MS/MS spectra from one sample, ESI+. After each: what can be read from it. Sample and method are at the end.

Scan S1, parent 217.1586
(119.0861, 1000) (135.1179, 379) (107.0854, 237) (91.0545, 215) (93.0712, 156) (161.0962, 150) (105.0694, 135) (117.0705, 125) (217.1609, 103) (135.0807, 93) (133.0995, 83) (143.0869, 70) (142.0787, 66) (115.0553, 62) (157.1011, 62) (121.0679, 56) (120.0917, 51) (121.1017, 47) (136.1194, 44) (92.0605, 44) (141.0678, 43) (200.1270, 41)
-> Ion formula C15H21O+; adduct and structure open. Likely class: Prenol lipids. Confidence 1.00. tR 4.3 min.
Peak formulas, by exact mass: 91.0545 = C7H7+; 105.0694 = C8H9+; 107.0854 = C8H11+; 115.0553 = C9H7+; 117.0705 = C9H9+; 119.0861 = C9H11+ (loss of C6H10O); 121.1017 = C9H13+ (loss of C6H8O); 135.0807 = C9H11O+ (loss of C6H10); 135.1179 = C10H15+ (loss of C5H6O); 157.1011 = C12H13+ (loss of C3H8O); 161.0962 = C11H13O+ (loss of C4H8); 217.1609 = C15H21O+ precursor

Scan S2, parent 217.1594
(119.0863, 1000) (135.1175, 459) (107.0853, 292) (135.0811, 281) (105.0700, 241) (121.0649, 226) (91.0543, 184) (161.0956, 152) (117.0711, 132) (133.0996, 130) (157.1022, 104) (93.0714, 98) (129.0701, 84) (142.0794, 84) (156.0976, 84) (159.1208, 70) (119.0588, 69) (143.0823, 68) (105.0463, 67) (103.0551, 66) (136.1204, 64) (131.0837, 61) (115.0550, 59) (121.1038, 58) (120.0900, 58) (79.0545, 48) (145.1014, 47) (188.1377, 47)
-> Ion formula C15H21O+; adduct and structure open. Likely class: Prenol lipids. Confidence 1.00. tR 4.3 min.
Peak formulas, by exact mass: 79.0545 = C6H7+; 91.0543 = C7H7+; 103.0551 = C8H7+; 105.0700 = C8H9+; 107.0853 = C8H11+; 115.0550 = C9H7+; 119.0863 = C9H11+ (loss of C6H10O); 121.0649 = C8H9O+ (loss of C7H12); 129.0701 = C10H9+ (loss of C5H12O); 135.0811 = C9H11O+ (loss of C6H10); 135.1175 = C10H15+ (loss of C5H6O); 145.1014 = C11H13+ (loss of C4H8O); 157.1022 = C12H13+ (loss of C3H8O); 161.0956 = C11H13O+ (loss of C4H8)
Candidates for C15H20O [M+H]+, with the chance of each: ar-Turmerone, CC(C)=CC(=O)CC(C)c1ccc(C)cc1 0.10; not listed 0.90

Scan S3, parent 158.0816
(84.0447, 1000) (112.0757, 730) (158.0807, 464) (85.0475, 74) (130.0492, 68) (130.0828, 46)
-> Ion formula C7H12NO3+; adduct and structure open. Confidence 1.00. tR 0.5 min.
Peak formulas, by exact mass: 84.0447 = C4H6NO+ (loss of C3H6O2); 112.0757 = C6H10NO+ (loss of CH2O2); 130.0492 = C5H8NO3+ (loss of C2H4); 158.0807 = C7H12NO3+ precursor
Candidates for C7H11NO3 [M+H]+, with the chance of each: 1-ethyl-5-oxopyrrolidine-2-carboxylic acid, CCN1C(=O)CCC1C(=O)O 0.13; not listed 0.87

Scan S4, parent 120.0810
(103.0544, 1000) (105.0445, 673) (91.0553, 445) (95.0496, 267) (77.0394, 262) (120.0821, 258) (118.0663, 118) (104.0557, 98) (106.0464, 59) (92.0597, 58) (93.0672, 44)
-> Ion formula C8H10N+; adduct and structure open. May be an in-source fragment. Confidence 1.00. tR 0.5 min.
Peak formulas, by exact mass: 77.0394 = C6H5+ (loss of C2H5N); 91.0553 = C7H7+ (loss of CH3N); 103.0544 = C8H7+ (loss of NH3); 120.0821 = C8H10N+ precursor

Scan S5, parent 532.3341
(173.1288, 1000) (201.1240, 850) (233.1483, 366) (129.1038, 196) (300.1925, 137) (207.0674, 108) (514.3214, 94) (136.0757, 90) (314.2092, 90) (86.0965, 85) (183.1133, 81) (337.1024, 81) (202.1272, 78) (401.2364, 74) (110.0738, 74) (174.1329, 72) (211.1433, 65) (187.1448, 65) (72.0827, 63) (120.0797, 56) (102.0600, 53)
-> No annotation. tR 4.0 min.

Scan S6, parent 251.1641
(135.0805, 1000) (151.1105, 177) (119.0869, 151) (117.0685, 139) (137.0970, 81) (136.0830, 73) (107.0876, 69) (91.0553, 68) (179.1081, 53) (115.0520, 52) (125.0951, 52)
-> Ion formula C15H23O3+; adduct and structure open. Another ion of the same compound would help confirm this. Confidence 0.92. tR 4.8 min.
Peak formulas, by exact mass: 91.0553 = C7H7+; 135.0805 = C9H11O+; 137.0970 = C9H13O+

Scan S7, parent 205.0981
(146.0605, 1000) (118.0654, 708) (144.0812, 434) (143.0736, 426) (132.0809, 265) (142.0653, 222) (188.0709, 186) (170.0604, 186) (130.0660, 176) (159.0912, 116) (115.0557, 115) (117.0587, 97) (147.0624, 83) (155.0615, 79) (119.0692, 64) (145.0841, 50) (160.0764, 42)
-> Tryptophan, C11H12N2O2, [M+H]+, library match (level 2). SMILES NC(Cc1c[nH]c2ccccc12)C(=O)O. Compound class: Organoheterocyclic compounds / Indoles and derivatives. tR 0.9 min.
Peak formulas, by exact mass: 118.0654 = C8H8N+ (*c1c[nH]c2ccccc12); 130.0660 = C9H8N+ indolylmethyl (quinolinium); 132.0809 = C9H10N+ (*Cc1c[nH]c2ccccc12); 142.0653 = C10H8N+ (loss of CH5NO2); 143.0736 = C10H9N+•; 144.0812 = C10H10N+ (loss of CH3NO2); 146.0605 = C9H8NO+ (loss of C2H5NO); 159.0912 = C10H11N2+ tryptophan immonium; 170.0604 = C11H8NO+ (loss of H2O + NH3); 188.0709 = C11H10NO2+ (loss of NH3)

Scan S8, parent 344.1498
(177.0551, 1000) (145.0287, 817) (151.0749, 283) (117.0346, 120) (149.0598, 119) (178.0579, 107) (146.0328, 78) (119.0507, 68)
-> Level 2: n-feruloyl-3-methoxytyramine | C19H21NO5 | [M+H]+ | COc1cc(C=CC(O)=NCCc2ccc(O)c(OC)c2)ccc1O Stereochemistry is not determined. Compound class: Phenylpropanoids and polyketides / Cinnamic acids and derivatives. tR 4.5 min.
Peak formulas, by exact mass: 117.0346 = C8H5O+; 145.0287 = C9H5O2+; 149.0598 = C9H9O2+; 151.0749 = C9H11O2+; 177.0551 = C10H9O3+

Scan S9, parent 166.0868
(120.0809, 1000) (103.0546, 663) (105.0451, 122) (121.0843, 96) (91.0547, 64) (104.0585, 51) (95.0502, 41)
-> [M+H]+, C9H11NO2, NC(Cc1ccccc1)C(=O)O, Phenylalanine [level 2]. tR 0.5 min.
Peak formulas, by exact mass: 91.0547 = C7H7+ benzyl/tropylium; 95.0502 = C6H7O+ (loss of C3H5NO); 103.0546 = C8H7+ (loss of CH5NO2); 120.0809 = C8H10N+ phenylalanine immonium

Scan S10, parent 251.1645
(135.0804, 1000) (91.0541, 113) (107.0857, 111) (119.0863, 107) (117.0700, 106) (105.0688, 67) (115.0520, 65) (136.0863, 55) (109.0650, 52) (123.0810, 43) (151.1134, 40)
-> Ion formula C15H23O3+; adduct and structure open. Confidence 1.00. tR 4.8 min.
Peak formulas, by exact mass: 91.0541 = C7H7+; 107.0857 = C8H11+; 109.0650 = C7H9O+; 117.0700 = C9H9+; 119.0863 = C9H11+; 123.0810 = C8H11O+; 135.0804 = C9H11O+

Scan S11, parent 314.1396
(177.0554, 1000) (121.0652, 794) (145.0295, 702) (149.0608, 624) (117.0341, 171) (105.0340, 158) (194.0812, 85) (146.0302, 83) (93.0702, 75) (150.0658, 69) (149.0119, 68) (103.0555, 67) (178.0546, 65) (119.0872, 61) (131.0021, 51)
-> Neutral formula C18H19NO4 ([M+H]+); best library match feruloyltyramine, SMILES COc1cc(C=CC(=O)NCCc2ccc(O)cc2)ccc1O. tR 4.3 min.
Peak formulas, by exact mass: 93.0702 = C7H9+; 117.0341 = C8H5O+; 121.0652 = C8H9O+ (*CCc1ccc(O)cc1); 145.0295 = C9H5O2+; 149.0608 = C9H9O2+ (*C=Cc1ccc(O)c(OC)c1); 177.0554 = C10H9O3+ feruloyl acylium; 194.0812 = C10H12NO3+ (*NC(=O)C=Cc1ccc(O)c(OC)c1)

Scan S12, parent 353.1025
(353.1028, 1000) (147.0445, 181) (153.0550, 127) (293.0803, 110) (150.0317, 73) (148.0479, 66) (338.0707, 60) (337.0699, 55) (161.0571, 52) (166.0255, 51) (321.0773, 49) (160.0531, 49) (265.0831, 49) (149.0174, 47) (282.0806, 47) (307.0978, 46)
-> Ion formula C20H17O6+; adduct and structure open. Confidence 0.92. tR 4.9 min.
Peak formulas, by exact mass: 147.0445 = C9H7O2+; 150.0317 = C8H6O3+•; 153.0550 = C8H9O3+; 160.0531 = C10H8O2+•; 166.0255 = C8H6O4+•; 293.0803 = C18H13O4+ (loss of C2H4O2); 307.0978 = C19H15O4+ (loss of CH2O2); 321.0773 = C19H13O5+ (loss of CH4O); 337.0699 = C19H13O6+ (loss of CH4); 353.1028 = C20H17O6+ precursor

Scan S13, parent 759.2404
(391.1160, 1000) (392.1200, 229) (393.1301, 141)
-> Ion formula C42H40NaO12+; adduct and structure open. Likely class: Diarylheptanoids. Confidence 0.96. tR 5.1 min.
Peak formulas, by exact mass: 391.1160 = C21H20NaO6+

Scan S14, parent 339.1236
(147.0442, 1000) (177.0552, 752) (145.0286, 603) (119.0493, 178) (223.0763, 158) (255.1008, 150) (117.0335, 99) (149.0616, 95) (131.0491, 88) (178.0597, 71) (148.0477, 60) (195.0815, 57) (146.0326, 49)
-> C20H18O5, seen as [M+H]+. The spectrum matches Demethoxycurcumin, c1cc(O)c(OC)cc1C=CC(=O)CC(=O)C=Cc1ccc(O)cc1 (MSI level 2). tR 5.1 min.
Peak formulas, by exact mass: 117.0335 = C8H5O+; 119.0493 = C8H7O+ (*C=Cc1ccc(O)cc1); 131.0491 = C9H7O+; 145.0286 = C9H5O2+; 147.0442 = C9H7O2+ coumaroyl acylium; 177.0552 = C10H9O3+ feruloyl acylium; 195.0815 = C14H11O+; 223.0763 = C15H11O2+; 255.1008 = C16H15O3+ (loss of C4H4O2)

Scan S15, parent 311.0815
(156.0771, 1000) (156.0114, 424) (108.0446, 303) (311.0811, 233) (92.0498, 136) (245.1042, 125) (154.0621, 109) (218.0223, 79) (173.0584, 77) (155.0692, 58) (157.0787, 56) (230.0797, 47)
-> Ion formula C12H15N4O4S+; adduct and structure open. Confidence 1.00. tR 4.3 min.
Peak formulas, by exact mass: 92.0498 = C6H6N+; 108.0446 = C6H6NO+; 154.0621 = C6H8N3O2+; 156.0114 = C6H6NO2S+; 156.0771 = C6H10N3O2+; 218.0223 = C6H8N3O4S+ (loss of C6H7N); 245.1042 = C12H13N4O2+ (loss of H2O2S); 311.0811 = C12H15N4O4S+ precursor

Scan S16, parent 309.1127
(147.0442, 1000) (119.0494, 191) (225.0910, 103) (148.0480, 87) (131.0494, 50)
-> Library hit: Bisdemethoxycurcumin; C19H16O4; [M+H]+; c1cc(C=CC(=O)CC(=O)C=Cc2ccc(O)cc2)ccc1O. The isomer 5-hydroxy-1,7-bis(4-hydroxyphenyl)hepta-1,4,6-trien-3-one (O=C(C=Cc1ccc(O)cc1)C=C(O)C=Cc1ccc(O)cc1) fits about as well. tR 5.0 min.
Peak formulas, by exact mass: 119.0494 = C8H7O+; 131.0494 = C9H7O+; 147.0442 = C9H7O2+; 225.0910 = C15H13O2+ (loss of C4H4O2)

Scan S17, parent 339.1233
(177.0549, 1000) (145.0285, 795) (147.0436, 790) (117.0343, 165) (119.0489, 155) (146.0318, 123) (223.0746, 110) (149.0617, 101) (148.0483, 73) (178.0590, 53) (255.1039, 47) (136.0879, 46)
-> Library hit: Demethoxycurcumin; C20H18O5; [M+H]+; COc1cc(C=CC(=O)CC(=O)C=Cc2ccc(O)cc2)ccc1O. tR 5.1 min.
Peak formulas, by exact mass: 117.0343 = C8H5O+; 119.0489 = C8H7O+ (*C=Cc1ccc(O)cc1); 145.0285 = C9H5O2+; 147.0436 = C9H7O2+ coumaroyl acylium; 177.0549 = C10H9O3+ feruloyl acylium; 223.0746 = C15H11O2+

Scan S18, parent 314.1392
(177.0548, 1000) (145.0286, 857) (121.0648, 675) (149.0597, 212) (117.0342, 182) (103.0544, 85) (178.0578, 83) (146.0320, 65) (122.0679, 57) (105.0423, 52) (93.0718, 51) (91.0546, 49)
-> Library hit: feruloyltyramine; C18H19NO4; [M+H]+; COc1cc(C=CC(=O)NCCc2ccc(O)cc2)ccc1O. tR 4.5 min.
Peak formulas, by exact mass: 91.0546 = C7H7+ benzyl/tropylium; 103.0544 = C8H7+; 117.0342 = C8H5O+; 121.0648 = C8H9O+ (*CCc1ccc(O)cc1); 145.0286 = C9H5O2+; 149.0597 = C9H9O2+ (*C=Cc1ccc(O)c(OC)c1); 177.0548 = C10H9O3+ feruloyl acylium

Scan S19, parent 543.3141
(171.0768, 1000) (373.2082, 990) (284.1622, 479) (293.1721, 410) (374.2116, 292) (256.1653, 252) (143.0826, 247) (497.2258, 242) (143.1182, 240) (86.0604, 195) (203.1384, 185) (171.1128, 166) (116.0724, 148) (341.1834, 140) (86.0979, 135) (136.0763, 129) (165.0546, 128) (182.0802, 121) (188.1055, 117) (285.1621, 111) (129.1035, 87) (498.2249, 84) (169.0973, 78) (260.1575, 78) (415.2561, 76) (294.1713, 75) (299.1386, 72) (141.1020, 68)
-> C24H43N6O8+; most likely C24H42N6O8 as [M+H]+. No structure assigned. Likely class: Carboxylic acids and derivatives. Confidence 0.93. tR 3.6 min.
Peak formulas, by exact mass: 86.0604 = C4H8NO+; 136.0763 = C8H10NO+; 141.1020 = C7H13N2O+; 143.0826 = C6H11N2O2+; 143.1182 = C7H15N2O+; 165.0546 = C9H9O3+; 169.0973 = C8H13N2O2+; 171.0768 = C7H11N2O3+; 171.1128 = C8H15N2O2+; 182.0802 = C7H10N4O2+•; 256.1653 = C12H22N3O3+; 341.1834 = C15H25N4O5+; 373.2082 = C16H29N4O6+; 415.2561 = C19H35N4O6+

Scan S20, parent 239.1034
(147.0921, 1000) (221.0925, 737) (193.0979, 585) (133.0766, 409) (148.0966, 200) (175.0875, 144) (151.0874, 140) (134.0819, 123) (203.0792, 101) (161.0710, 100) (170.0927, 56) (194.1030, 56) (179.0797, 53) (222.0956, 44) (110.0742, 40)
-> C11H15N2O4+; most likely C11H14N2O4 as [M+H]+. No structure assigned. Confidence 0.97. tR 2.9 min.
Peak formulas, by exact mass: 133.0766 = C8H9N2+; 147.0921 = C9H11N2+ (loss of C2H4O4); 151.0874 = C8H11N2O+ (loss of C3H4O3); 161.0710 = C9H9N2O+ (loss of C2H6O3); 175.0875 = C10H11N2O+ (loss of CH2O2 + H2O); 193.0979 = C10H13N2O2+ (loss of CH2O2); 221.0925 = C11H13N2O3+ (loss of H2O)
Candidates for C11H14N2O4 [M+H]+, with the chance of each: 3-[5-(2-carboxyethyl)-6-methylpyrazin-2-yl]propanoic acid, Cc1nc(CCC(=O)O)cnc1CCC(=O)O 0.21; O=C(O)CCCc1cnc(CCC(=O)O)cn1 (in silico) 0.07; not listed 0.72

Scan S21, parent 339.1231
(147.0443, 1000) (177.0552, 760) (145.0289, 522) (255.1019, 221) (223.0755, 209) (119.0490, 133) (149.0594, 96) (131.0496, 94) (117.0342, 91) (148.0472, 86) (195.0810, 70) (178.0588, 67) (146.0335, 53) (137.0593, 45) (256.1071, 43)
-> [M+H]+ of Demethoxycurcumin (C20H18O5); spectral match. C(=CC(=O)CC(=O)C=Cc1ccc(O)cc1)c1ccc(O)c(OC)c1. tR 5.0 min.
Peak formulas, by exact mass: 117.0342 = C8H5O+; 119.0490 = C8H7O+ (*C=Cc1ccc(O)cc1); 131.0496 = C9H7O+; 137.0593 = C8H9O2+; 145.0289 = C9H5O2+; 147.0443 = C9H7O2+ coumaroyl acylium; 149.0594 = C9H9O2+; 177.0552 = C10H9O3+ feruloyl acylium; 195.0810 = C14H11O+; 223.0755 = C15H11O2+; 255.1019 = C16H15O3+ (loss of C4H4O2)

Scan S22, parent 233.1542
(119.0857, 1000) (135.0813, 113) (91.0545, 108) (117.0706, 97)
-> Ion formula C15H21O2+; adduct and structure open. Confidence 1.00. tR 4.9 min.
Peak formulas, by exact mass: 91.0545 = C7H7+; 117.0706 = C9H9+; 119.0857 = C9H11+; 135.0813 = C9H11O+ (loss of C6H10O)

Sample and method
Source given for the study: food metagenome
Mass spectrometer: maXis
Setting: solid material, frozen
Method: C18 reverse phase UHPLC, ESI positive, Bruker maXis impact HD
Food category: food_source_complex
Extract: ethanol-water (19:1)
Material: Chicken_or_turkey_broth_bouillon_or_consomme
Title: GFOP - Food - Beverage - Data set 1
